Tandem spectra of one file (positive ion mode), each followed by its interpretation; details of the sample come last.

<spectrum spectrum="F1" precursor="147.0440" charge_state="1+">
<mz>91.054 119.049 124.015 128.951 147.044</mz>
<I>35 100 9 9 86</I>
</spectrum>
Peaks explained: 119.049 C8H7O+, 91.054 C7H7+. The ion is C9H7O2+. RT 1.5 min.

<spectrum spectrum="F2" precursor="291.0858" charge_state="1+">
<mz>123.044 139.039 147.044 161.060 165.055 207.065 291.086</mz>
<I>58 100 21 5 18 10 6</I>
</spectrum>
Peaks explained: 207.065 C11H11O4+, 165.055 C9H9O3+, 161.060 C10H9O2+, 147.044 C9H7O2+, 139.039 C7H7O3+, 123.044 C7H7O2+. Putatively epicatechin (C15H14O6, [M+H]+): Oc1cc(O)c2c(c1)OC(c1ccc(O)c(O)c1)C(O)C2 The isomer 3`,4,4`,5,7-Pentahydroxyflavan (Oc1cc(O)c2c(c1)OC(c1ccc(O)c(O)c1)CC2O) fits about as well. Class: Phenylpropanoids and polyketides > Flavonoids. RT 1.8 min.

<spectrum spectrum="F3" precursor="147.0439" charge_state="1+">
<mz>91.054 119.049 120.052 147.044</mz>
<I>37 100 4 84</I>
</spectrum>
Main product ions: 119.049 C8H7O+, 91.054 C7H7+. The ion is C9H7O2+. RT 2.0 min.

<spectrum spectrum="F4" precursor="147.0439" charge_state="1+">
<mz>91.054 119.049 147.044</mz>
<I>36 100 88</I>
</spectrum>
The ion is C9H7O2+. RT 2.5 min.

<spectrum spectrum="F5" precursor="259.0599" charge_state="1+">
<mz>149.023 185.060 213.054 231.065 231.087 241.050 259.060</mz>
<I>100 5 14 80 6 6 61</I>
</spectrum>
Peaks explained: 231.065 C13H11O4+, 213.054 C13H9O3+, 149.023 C8H5O3+. The ion is C14H11O5+. RT 2.7 min.

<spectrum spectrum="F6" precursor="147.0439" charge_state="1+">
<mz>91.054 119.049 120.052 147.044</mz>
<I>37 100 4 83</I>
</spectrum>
The ion is C9H7O2+. RT 3.0 min.

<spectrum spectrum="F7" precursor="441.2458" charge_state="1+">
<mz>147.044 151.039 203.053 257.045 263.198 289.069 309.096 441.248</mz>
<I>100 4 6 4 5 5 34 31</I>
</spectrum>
Not annotated. RT 3.4 min.

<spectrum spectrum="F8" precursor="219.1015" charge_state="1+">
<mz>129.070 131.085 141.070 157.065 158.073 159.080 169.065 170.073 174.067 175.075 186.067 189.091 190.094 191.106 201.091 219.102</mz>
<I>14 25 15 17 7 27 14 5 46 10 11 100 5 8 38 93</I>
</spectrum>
The ion is C13H15O3+. RT 3.5 min.

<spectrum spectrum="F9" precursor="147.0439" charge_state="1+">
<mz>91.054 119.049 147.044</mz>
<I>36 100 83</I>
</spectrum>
The ion is C9H7O2+. RT 3.5 min.

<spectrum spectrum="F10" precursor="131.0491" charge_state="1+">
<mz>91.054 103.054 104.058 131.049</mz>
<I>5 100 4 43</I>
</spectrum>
The ion is C9H7O+. RT 3.9 min.
Candidates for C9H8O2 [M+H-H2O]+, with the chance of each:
0.30 Cinnamic acid, O=C(O)C=Cc1ccccc1
0.70 none of these

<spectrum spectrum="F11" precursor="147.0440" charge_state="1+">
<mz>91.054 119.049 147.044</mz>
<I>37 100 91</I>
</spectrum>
Fragment formulas: 119.049 C8H7O+, 91.054 C7H7+. The ion is C9H7O2+. RT 4.0 min.

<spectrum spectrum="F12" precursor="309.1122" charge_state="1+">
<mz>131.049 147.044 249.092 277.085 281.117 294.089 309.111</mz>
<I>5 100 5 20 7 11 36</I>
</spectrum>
The ion is C19H17O4+. RT 4.4 min.

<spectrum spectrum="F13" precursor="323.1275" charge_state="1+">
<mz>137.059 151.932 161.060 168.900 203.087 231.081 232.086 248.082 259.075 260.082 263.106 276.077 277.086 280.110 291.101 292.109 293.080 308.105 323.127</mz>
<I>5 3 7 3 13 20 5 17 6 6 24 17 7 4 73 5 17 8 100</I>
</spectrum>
The ion is C20H19O4+. RT 4.4 min.

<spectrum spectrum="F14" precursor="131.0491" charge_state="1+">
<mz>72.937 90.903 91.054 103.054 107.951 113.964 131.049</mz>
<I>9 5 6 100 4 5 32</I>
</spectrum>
The ion is C9H7O+. Class: Cinnamic acids and derivatives. RT 4.5 min.

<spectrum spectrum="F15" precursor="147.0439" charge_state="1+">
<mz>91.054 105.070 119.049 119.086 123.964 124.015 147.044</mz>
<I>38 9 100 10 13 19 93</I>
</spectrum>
The ion is C9H7O2+. RT 4.6 min.

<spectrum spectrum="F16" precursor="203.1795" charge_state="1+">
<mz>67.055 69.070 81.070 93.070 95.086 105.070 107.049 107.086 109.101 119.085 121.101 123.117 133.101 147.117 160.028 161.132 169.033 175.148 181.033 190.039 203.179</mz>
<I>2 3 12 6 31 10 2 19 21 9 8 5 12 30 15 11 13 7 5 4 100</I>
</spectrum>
The ion is C15H23+. RT 5.0 min.

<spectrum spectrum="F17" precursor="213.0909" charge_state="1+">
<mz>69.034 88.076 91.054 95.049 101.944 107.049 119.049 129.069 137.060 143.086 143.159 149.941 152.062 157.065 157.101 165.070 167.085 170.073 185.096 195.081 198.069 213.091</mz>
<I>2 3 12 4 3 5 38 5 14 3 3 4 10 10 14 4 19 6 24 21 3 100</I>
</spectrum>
Main product ions: 185.096 C13H13O+, 119.049 C8H7O+. The ion is C14H13O2+. RT 5.3 min.

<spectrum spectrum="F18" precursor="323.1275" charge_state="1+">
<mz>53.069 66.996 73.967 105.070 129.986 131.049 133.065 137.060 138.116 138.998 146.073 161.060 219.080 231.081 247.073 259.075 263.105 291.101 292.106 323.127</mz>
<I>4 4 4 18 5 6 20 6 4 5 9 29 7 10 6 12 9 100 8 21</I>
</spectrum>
The ion is C20H19O4+. RT 5.5 min.

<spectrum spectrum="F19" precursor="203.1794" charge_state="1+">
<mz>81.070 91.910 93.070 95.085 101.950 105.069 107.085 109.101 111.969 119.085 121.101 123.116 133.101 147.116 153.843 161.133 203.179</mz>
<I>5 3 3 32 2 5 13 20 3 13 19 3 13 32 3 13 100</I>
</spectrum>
The ion is C15H23+. RT 5.5 min.

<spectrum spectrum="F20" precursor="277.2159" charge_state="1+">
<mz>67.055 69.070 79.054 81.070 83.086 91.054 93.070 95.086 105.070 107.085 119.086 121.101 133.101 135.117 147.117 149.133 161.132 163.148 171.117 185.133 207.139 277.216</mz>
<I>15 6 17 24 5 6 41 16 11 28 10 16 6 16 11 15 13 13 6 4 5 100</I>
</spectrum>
Fragment formulas: 107.085 C8H11+, 93.070 C7H9+, 81.070 C6H9+, 79.054 C6H7+. The ion is C18H29O2+. RT 6.7 min.

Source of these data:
Sample origin: Mus musculus
Acquired on: Q Exactive
Time: day -1
Material: feces
Treatment: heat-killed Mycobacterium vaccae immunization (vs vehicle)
Latitude and longitude as deposited: 40.10 N, 107.25 W
Social defeat: SD
Strain: C57BL/6N
Setting: chronic disruption of rhythms
Method: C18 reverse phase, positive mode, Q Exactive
Data set: ONR Primary - Stool
